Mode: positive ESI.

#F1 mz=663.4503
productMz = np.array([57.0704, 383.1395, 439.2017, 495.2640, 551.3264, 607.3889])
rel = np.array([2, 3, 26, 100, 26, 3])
assignment = ["", "C22H24O4P+", "C26H32O4P+", "C30H40O4P+", "C34H48O4P+", "C38H56O4P+ loss of C4H8"]
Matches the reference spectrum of Tris(2,4-di-tert-butylphenyl)phosphate. Formula C42H63O4P, ion [M+H]+, structure CC(C)(C)c1ccc(OP(=O)(Oc2ccc(C(C)(C)C)cc2C(C)(C)C)Oc2ccc(C(C)(C)C)cc2C(C)(C)C)c(C(C)(C)C)c1. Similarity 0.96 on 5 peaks. Eluted at 1204 s.

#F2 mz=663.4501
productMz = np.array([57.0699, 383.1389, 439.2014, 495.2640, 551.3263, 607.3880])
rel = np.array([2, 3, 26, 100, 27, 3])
assignment = ["", "C22H24O4P+", "C26H32O4P+", "C30H40O4P+", "C34H48O4P+", "C38H56O4P+ loss of C4H8"]
[M+H]+, C42H63O4P, CC(C)(C)c1ccc(OP(=O)(Oc2ccc(C(C)(C)C)cc2C(C)(C)C)Oc2ccc(C(C)(C)C)cc2C(C)(C)C)c(C(C)(C)C)c1, Tris(2,4-di-tert-butylphenyl)phosphate [level 2]. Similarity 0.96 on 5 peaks. Eluted at 1215 s.

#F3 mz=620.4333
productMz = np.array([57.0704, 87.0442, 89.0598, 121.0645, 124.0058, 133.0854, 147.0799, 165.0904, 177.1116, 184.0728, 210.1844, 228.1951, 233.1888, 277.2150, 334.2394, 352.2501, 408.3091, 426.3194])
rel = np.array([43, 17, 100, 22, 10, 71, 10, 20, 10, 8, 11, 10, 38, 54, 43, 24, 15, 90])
assignment = ["C4H9+", "C4H7O2+", "C4H9O2+", "C8H9O+", "", "C6H13O3+", "C10H11O+", "C10H13O2+", "C8H17O4+", "", "C13H24NO+", "C13H26NO2+", "C16H25O+", "C18H29O2+", "", "", "", "C24H44NO5+"]
Ion formula C32H62NO10+; adduct and structure open. Confidence 1.00. Eluted at 1203 s.

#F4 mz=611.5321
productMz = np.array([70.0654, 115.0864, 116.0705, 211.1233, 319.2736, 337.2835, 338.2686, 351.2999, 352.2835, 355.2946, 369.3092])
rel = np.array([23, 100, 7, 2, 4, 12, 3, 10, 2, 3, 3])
assignment = ["C4H8N+", "C5H11N2O+", "C5H10NO2+", "", "C20H35N2O+", "C20H37N2O2+", "", "C21H39N2O2+", "", "", ""]
C36H71N2O5+; most likely C36H70N2O5 as [M+H]+. No structure assigned. Confidence 0.97. Eluted at 1210 s.
Chance of each structure for C36H70N2O5 [M+H]+: CCCCCCCCCCCCCCCC(=O)OC(CCCCCCC)CCCCCCC(=O)NC(CCCN)C(=O)O (0.09) | CCCCCCCCCCCCCCCC(=O)OC(CCCCCCCCCCCC)CC(=O)NC(CCCN)C(=O)O (in silico) (0.06) | other (0.85)

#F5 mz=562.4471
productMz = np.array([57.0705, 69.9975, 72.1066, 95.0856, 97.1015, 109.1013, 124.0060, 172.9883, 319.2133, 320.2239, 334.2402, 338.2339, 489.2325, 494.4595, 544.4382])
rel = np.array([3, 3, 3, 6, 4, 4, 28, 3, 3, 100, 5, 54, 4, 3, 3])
assignment = ["", "", "", "C7H11+", "", "", "C2H6NO3S+", "", "", "C16H34NO3S+", "C17H36NO3S+", "", "", "", ""]
C31H64NO5S+; most likely C31H63NO5S as [M+H]+. No structure assigned. Confidence 0.96. Eluted at 1193 s.
Chance of each structure for C31H63NO5S [M+H]+: 3-hydroxy-2-(pentadecanoylamino)hexadecane-1-sulfonic acid, CCCCCCCCCCCCCCC(=O)NC(CS(=O)(=O)O)C(O)CCCCCCCCCCCCC (0.30) | other (0.70)

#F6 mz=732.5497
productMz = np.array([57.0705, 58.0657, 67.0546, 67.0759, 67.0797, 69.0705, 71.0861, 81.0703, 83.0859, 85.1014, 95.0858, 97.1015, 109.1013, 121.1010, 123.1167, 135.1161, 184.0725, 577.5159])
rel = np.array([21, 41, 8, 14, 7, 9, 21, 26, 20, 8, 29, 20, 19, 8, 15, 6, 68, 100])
assignment = ["C4H9+", "C3H8N+", "C5H7+", "", "", "C5H9+", "C5H11+", "C6H9+", "C6H11+", "C6H13+", "C7H11+", "C7H13+", "C8H13+", "C9H13+", "C9H15+", "C10H15+", "C5H15NO4P+", ""]
Level 3: PC 32:1 | C40H78NO8P | [M+H]+. Eluted at 1207 s.

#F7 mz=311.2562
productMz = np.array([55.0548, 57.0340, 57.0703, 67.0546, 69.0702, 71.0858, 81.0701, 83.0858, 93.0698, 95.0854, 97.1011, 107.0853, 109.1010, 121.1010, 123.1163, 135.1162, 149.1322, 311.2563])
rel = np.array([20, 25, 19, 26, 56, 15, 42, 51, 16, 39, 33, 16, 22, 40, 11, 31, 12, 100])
assignment = ["C4H7+", "C3H5O+", "C4H9+", "C5H7+", "C5H9+", "C5H11+", "C6H9+", "C6H11+", "C7H9+", "C7H11+", "C7H13+", "C8H11+", "C8H13+", "C9H13+", "C9H15+", "C10H15+", "C11H17+", "C19H35O3+ precursor"]
Ion formula C19H35O3+; adduct and structure open. Possibly formed in the source. Confidence 1.00. Eluted at 1217 s.

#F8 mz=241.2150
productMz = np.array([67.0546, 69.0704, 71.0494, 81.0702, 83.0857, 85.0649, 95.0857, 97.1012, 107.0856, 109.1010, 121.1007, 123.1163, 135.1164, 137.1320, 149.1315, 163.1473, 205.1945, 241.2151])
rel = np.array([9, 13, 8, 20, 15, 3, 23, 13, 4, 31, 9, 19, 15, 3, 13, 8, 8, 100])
assignment = ["C5H7+", "C5H9+", "C4H7O+", "C6H9+", "C6H11+", "C5H9O+", "C7H11+", "C7H13+", "C8H11+", "C8H13+", "C9H13+", "C9H15+", "", "C10H17+", "", "C12H19+ loss of C3H10O2", "C15H25+ loss of 2 H2O", "C15H29O2+ precursor"]
Ion formula C15H29O2+; adduct and structure open. Confidence 0.99. Eluted at 1206 s.

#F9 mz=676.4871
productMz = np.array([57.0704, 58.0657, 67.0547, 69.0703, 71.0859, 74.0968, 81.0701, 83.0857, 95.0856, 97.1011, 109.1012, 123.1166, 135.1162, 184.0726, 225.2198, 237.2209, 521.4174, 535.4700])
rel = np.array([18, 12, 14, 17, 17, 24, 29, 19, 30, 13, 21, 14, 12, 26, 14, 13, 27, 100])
assignment = ["C4H9+", "C3H8N+", "C5H7+", "C5H9+", "C5H11+", "C4H12N+", "C6H9+", "C6H11+", "C7H11+", "C7H13+", "C8H13+", "C9H15+", "C10H15+", "C5H15NO4P+", "", "C16H29O+", "C32H57O5+", "C34H63O4+"]
Ion formula C36H71NO8P+; adduct and structure open. Confidence 1.00. Eluted at 1210 s.

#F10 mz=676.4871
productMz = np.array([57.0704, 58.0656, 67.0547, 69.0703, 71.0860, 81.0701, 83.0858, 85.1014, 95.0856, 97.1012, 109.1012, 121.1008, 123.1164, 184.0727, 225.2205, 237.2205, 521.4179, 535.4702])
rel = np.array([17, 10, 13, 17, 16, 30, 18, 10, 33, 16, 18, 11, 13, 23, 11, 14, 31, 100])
assignment = ["C4H9+", "C3H8N+", "C5H7+", "C5H9+", "C5H11+", "C6H9+", "C6H11+", "C6H13+", "C7H11+", "C7H13+", "C8H13+", "C9H13+", "C9H15+", "C5H15NO4P+", "C15H29O+", "C16H29O+", "C32H57O5+", "C34H63O4+"]
Ion formula C36H71NO8P+; adduct and structure open. Likely class: Glycerophospholipids. Confidence 1.00. Eluted at 1221 s.

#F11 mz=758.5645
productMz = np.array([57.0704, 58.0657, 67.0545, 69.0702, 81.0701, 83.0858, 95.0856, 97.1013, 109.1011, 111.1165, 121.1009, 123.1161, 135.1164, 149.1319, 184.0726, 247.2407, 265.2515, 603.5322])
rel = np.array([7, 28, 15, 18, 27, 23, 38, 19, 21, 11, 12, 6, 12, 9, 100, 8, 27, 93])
assignment = ["C4H9+", "C3H8N+", "C5H7+", "C5H9+", "C6H9+", "C6H11+", "C7H11+", "C7H13+", "C8H13+", "C8H15+", "C9H13+", "C9H15+", "C10H15+", "C11H17+", "C5H15NO4P+", "C18H31+", "C18H33O+", "C39H71O4+"]
[M+H]+ of PC 34:2, C42H80NO8P (rule-based lipid annotation). Eluted at 1211 s.

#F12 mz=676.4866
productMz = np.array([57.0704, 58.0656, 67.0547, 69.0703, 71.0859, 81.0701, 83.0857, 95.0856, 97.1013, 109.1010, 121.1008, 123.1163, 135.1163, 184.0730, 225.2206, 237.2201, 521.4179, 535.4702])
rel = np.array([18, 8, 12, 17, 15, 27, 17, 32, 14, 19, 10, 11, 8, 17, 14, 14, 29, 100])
assignment = ["C4H9+", "C3H8N+", "C5H7+", "C5H9+", "C5H11+", "C6H9+", "C6H11+", "C7H11+", "C7H13+", "C8H13+", "C9H13+", "C9H15+", "C10H15+", "C5H15NO4P+", "C15H29O+", "C16H29O+", "C32H57O5+", "C34H63O4+"]
Ion formula C36H71NO8P+; adduct and structure open. Likely class: Glycerophospholipids. Confidence 1.00. Eluted at 1190 s.

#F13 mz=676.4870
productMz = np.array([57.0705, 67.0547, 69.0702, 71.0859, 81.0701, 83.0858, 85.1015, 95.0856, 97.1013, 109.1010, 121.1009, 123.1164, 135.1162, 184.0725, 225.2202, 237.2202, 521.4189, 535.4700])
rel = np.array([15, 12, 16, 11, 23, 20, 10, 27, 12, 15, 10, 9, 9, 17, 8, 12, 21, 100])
assignment = ["C4H9+", "C5H7+", "C5H9+", "C5H11+", "C6H9+", "C6H11+", "C6H13+", "C7H11+", "C7H13+", "C8H13+", "C9H13+", "C9H15+", "C10H15+", "C5H15NO4P+", "C15H29O+", "C16H29O+", "C32H57O5+", "C34H63O4+"]
Ion formula C36H71NO8P+; adduct and structure open. Likely class: Glycerophospholipids. Confidence 1.00. Eluted at 1179 s.

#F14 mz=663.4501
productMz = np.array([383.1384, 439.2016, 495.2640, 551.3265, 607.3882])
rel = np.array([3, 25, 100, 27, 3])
assignment = ["", "C26H32O4P+", "C30H40O4P+", "C34H48O4P+", "C38H56O4P+ loss of C4H8"]
[M+H]+, C42H63O4P, CC(C)(C)c1ccc(OP(=O)(Oc2ccc(C(C)(C)C)cc2C(C)(C)C)Oc2ccc(C(C)(C)C)cc2C(C)(C)C)c(C(C)(C)C)c1, Tris(2,4-di-tert-butylphenyl)phosphate [level 2]. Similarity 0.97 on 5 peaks. Eluted at 1193 s.

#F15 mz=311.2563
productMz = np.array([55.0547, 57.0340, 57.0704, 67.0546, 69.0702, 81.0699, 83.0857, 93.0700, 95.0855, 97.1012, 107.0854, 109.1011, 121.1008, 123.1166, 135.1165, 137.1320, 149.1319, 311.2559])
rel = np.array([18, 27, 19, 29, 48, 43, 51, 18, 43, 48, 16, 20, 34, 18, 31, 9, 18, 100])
assignment = ["C4H7+", "C3H5O+", "C4H9+", "C5H7+", "C5H9+", "C6H9+", "C6H11+", "C7H9+", "C7H11+", "C7H13+", "C8H11+", "C8H13+", "C9H13+", "C9H15+", "C10H15+", "C10H17+", "C11H17+", "C19H35O3+ precursor"]
Ion formula C19H35O3+; adduct and structure open. Possibly formed in the source. Confidence 1.00. Eluted at 1185 s.

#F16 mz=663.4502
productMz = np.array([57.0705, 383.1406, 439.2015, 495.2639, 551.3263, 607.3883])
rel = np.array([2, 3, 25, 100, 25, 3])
assignment = ["", "C22H24O4P+", "C26H32O4P+", "C30H40O4P+", "C34H48O4P+", "C38H56O4P+ loss of C4H8"]
[M+H]+, C42H63O4P, CC(C)(C)c1ccc(OP(=O)(Oc2ccc(C(C)(C)C)cc2C(C)(C)C)Oc2ccc(C(C)(C)C)cc2C(C)(C)C)c(C(C)(C)C)c1, Tris(2,4-di-tert-butylphenyl)phosphate [level 2]. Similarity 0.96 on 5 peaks. Eluted at 1182 s.

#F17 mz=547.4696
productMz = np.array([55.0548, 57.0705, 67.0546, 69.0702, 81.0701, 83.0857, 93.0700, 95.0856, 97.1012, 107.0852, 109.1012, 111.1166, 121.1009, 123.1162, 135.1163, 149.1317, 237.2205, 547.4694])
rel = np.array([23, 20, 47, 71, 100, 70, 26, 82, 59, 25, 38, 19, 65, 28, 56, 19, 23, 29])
assignment = ["C4H7+", "C4H9+", "C5H7+", "C5H9+", "C6H9+", "C6H11+", "C7H9+", "C7H11+", "C7H13+", "C8H11+", "C8H13+", "C8H15+", "C9H13+", "C9H15+", "C10H15+", "C11H17+", "C16H29O+", "C35H63O4+ precursor"]
Ion formula C35H63O4+; adduct and structure open. Confidence 0.99. Eluted at 1215 s.

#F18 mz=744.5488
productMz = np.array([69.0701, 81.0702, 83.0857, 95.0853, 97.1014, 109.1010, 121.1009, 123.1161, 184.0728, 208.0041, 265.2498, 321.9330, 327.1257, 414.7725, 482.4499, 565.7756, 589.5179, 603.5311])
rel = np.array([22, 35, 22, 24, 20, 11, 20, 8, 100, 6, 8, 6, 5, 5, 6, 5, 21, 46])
assignment = ["C5H9+", "C6H9+", "C6H11+", "C7H11+", "C7H13+", "C8H13+", "C9H13+", "C9H15+", "C5H15NO4P+", "", "", "", "", "", "", "", "C38H69O4+", ""]
Ion formula C41H79NO8P+; adduct and structure open. Confidence 0.99. Eluted at 1210 s.

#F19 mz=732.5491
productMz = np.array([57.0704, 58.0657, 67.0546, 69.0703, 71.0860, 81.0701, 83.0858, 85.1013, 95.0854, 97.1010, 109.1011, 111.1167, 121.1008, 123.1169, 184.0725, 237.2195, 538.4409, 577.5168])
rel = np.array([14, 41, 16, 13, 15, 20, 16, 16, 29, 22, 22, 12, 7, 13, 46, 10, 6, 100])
assignment = ["C4H9+", "C3H8N+", "C5H7+", "C5H9+", "C5H11+", "C6H9+", "C6H11+", "C6H13+", "C7H11+", "C7H13+", "C8H13+", "C8H15+", "C9H13+", "C9H15+", "C5H15NO4P+", "", "", "C37H69O4+"]
C40H79NO8P+; most likely C40H78NO8P as [M+H]+. No structure assigned. Likely class: Glycerophospholipids. Confidence 0.99. Eluted at 1217 s.
Chance of each structure for C40H78NO8P [M+H]+: PE-NMe(18:0/16:1(9Z)), CCCCCCC=CCCCCCCCC(=O)OC(COC(=O)CCCCCCCCCCCCCCCCC)COP(=O)(O)OCCNC (0.19) | PE-NMe(16:1(9Z)/18:0), CCCCCCC=CCCCCCCCC(=O)OCC(COP(=O)(O)OCCNC)OC(=O)CCCCCCCCCCCCCCCCC (0.16) | other (0.65)

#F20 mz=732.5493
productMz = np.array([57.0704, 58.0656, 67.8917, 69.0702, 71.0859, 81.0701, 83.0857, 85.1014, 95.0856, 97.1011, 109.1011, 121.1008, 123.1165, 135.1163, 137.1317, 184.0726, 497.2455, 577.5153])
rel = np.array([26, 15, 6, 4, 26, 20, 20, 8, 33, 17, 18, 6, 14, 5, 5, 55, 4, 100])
assignment = ["C4H9+", "C3H8N+", "", "C5H9+", "C5H11+", "C6H9+", "C6H11+", "C6H13+", "C7H11+", "C7H13+", "C8H13+", "C9H13+", "C9H15+", "C10H15+", "C10H17+", "C5H15NO4P+", "", ""]
Lipid: PC 32:1 (C40H78NO8P, [M+H]+). Eluted at 1196 s.

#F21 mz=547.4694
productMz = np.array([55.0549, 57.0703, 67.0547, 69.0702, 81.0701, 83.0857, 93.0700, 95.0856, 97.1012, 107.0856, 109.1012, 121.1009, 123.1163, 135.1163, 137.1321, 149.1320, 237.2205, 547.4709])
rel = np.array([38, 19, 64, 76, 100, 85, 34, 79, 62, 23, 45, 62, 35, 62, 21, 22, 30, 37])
assignment = ["C4H7+", "C4H9+", "C5H7+", "C5H9+", "C6H9+", "C6H11+", "C7H9+", "C7H11+", "C7H13+", "C8H11+", "C8H13+", "C9H13+", "C9H15+", "C10H15+", "C10H17+", "C11H17+", "C16H29O+", "C35H63O4+ precursor"]
Ion formula C35H63O4+; adduct and structure open. Likely class: Glycerolipids. Confidence 0.99. Eluted at 1205 s.

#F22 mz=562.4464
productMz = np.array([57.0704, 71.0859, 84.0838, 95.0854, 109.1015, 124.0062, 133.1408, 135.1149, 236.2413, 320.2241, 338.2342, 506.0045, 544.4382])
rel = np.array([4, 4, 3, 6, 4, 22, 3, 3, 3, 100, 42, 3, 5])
assignment = ["C4H9+", "", "", "C7H11+", "C8H13+", "C2H6NO3S+", "", "", "", "C16H34NO3S+", "C16H36NO4S+", "", "C31H62NO4S+ loss of H2O"]
C31H64NO5S+; most likely C31H63NO5S as [M+H]+. No structure assigned. Confidence 0.96. Eluted at 1181 s.
Chance of each structure for C31H63NO5S [M+H]+: 3-hydroxy-2-(pentadecanoylamino)hexadecane-1-sulfonic acid, CCCCCCCCCCCCCCC(=O)NC(CS(=O)(=O)O)C(O)CCCCCCCCCCCCC (0.30) | other (0.70)

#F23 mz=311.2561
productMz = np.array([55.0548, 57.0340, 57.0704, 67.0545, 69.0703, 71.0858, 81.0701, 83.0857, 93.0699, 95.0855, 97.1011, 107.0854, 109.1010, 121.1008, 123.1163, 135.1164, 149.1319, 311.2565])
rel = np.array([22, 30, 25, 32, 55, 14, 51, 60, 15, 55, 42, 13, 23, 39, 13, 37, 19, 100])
assignment = ["C4H7+", "C3H5O+", "C4H9+", "C5H7+", "C5H9+", "C5H11+", "C6H9+", "C6H11+", "C7H9+", "C7H11+", "C7H13+", "C8H11+", "C8H13+", "C9H13+", "C9H15+", "C10H15+", "C11H17+", "C19H35O3+ precursor"]
Ion formula C19H35O3+; adduct and structure open. Possibly formed in the source. Confidence 1.00. Eluted at 1195 s.

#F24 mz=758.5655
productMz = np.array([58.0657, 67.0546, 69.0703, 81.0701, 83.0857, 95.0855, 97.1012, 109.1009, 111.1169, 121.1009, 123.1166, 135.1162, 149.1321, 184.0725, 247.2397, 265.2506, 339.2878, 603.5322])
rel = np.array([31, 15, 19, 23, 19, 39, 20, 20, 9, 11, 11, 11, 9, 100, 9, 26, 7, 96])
assignment = ["C3H8N+", "C5H7+", "C5H9+", "C6H9+", "C6H11+", "C7H11+", "C7H13+", "C8H13+", "C8H15+", "C9H13+", "C9H15+", "C10H15+", "C11H17+", "C5H15NO4P+", "", "", "C21H39O3+", "C39H71O4+"]
[M+H]+ of PC 34:2, C42H80NO8P (rule-based lipid annotation). Eluted at 1180 s.

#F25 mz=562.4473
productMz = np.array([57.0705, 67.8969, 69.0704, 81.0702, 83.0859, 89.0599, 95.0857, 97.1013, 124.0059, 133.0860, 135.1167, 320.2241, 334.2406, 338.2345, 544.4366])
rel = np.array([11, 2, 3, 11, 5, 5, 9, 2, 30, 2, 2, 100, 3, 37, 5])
assignment = ["C4H9+", "", "", "C6H9+", "C6H11+", "", "C7H11+", "", "C2H6NO3S+", "", "", "C16H34NO3S+", "", "C16H36NO4S+", "C31H62NO4S+ loss of H2O"]
C31H64NO5S+; most likely C31H63NO5S as [M+H]+. No structure assigned. Confidence 0.98. Eluted at 1215 s.
Chance of each structure for C31H63NO5S [M+H]+: 3-hydroxy-2-(pentadecanoylamino)hexadecane-1-sulfonic acid, CCCCCCCCCCCCCCC(=O)NC(CS(=O)(=O)O)C(O)CCCCCCCCCCCCC (0.30) | other (0.70)

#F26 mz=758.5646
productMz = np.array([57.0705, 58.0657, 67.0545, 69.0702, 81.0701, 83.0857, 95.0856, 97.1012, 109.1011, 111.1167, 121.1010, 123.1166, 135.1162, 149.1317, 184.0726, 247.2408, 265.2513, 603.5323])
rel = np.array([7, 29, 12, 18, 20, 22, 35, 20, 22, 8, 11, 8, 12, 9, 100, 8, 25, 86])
assignment = ["C4H9+", "C3H8N+", "C5H7+", "C5H9+", "C6H9+", "C6H11+", "C7H11+", "C7H13+", "C8H13+", "C8H15+", "C9H13+", "C9H15+", "C10H15+", "C11H17+", "C5H15NO4P+", "C18H31+", "C18H33O+", "C39H71O4+"]
phosphatidylcholine; PC 34:2; C42H80NO8P; [M+H]+. Eluted at 1201 s.

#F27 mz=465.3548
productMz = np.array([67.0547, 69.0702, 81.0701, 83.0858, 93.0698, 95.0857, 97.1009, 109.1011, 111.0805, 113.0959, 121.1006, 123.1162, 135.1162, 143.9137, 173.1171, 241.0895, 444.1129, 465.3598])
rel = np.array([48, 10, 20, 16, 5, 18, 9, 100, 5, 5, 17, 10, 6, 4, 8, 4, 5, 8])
assignment = ["C5H7+", "C5H9+", "C6H9+", "C6H11+", "C7H9+", "C7H11+", "C7H13+", "C8H13+", "C7H11O+", "C7H13O+", "C9H13+", "C9H15+", "C10H15+", "", "C9H17O3+", "", "", "C28H49O5+ precursor"]
Ion formula probably C28H49O5+. Possibly formed in the source. Confidence 0.74. Eluted at 1211 s.

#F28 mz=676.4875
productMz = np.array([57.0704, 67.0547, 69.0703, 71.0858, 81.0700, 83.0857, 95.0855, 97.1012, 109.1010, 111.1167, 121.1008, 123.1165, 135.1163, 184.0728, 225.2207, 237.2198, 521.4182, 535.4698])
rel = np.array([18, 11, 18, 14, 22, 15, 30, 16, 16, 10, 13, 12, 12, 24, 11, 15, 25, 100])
assignment = ["C4H9+", "C5H7+", "C5H9+", "C5H11+", "C6H9+", "C6H11+", "C7H11+", "C7H13+", "C8H13+", "C8H15+", "C9H13+", "C9H15+", "C10H15+", "C5H15NO4P+", "C15H29O+", "", "C32H57O5+", "C34H63O4+"]
Ion formula C36H71NO8P+; adduct and structure open. Confidence 1.00. Eluted at 1200 s.

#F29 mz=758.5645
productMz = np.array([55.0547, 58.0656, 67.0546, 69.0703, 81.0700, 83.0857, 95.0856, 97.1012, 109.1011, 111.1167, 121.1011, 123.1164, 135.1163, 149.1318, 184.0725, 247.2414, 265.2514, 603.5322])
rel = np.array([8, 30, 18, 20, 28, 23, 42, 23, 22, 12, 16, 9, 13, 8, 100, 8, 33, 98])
assignment = ["C4H7+", "C3H8N+", "C5H7+", "C5H9+", "C6H9+", "C6H11+", "C7H11+", "C7H13+", "C8H13+", "C8H15+", "C9H13+", "C9H15+", "C10H15+", "C11H17+", "C5H15NO4P+", "C18H31+", "C18H33O+", "C39H71O4+"]
Level 3: PC 34:2 | C42H80NO8P | [M+H]+. Sum composition; the individual chains are not resolved. Eluted at 1190 s.

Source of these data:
Sample origin: Polaribacter dokdonensis
Acquired on: Q Exactive Plus
Preparation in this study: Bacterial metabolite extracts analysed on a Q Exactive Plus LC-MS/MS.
Material: bacterial metabolite extract
Setting: Wadden Sea isolate
Data set: microbeMASST submission MPI Bremen
Accession: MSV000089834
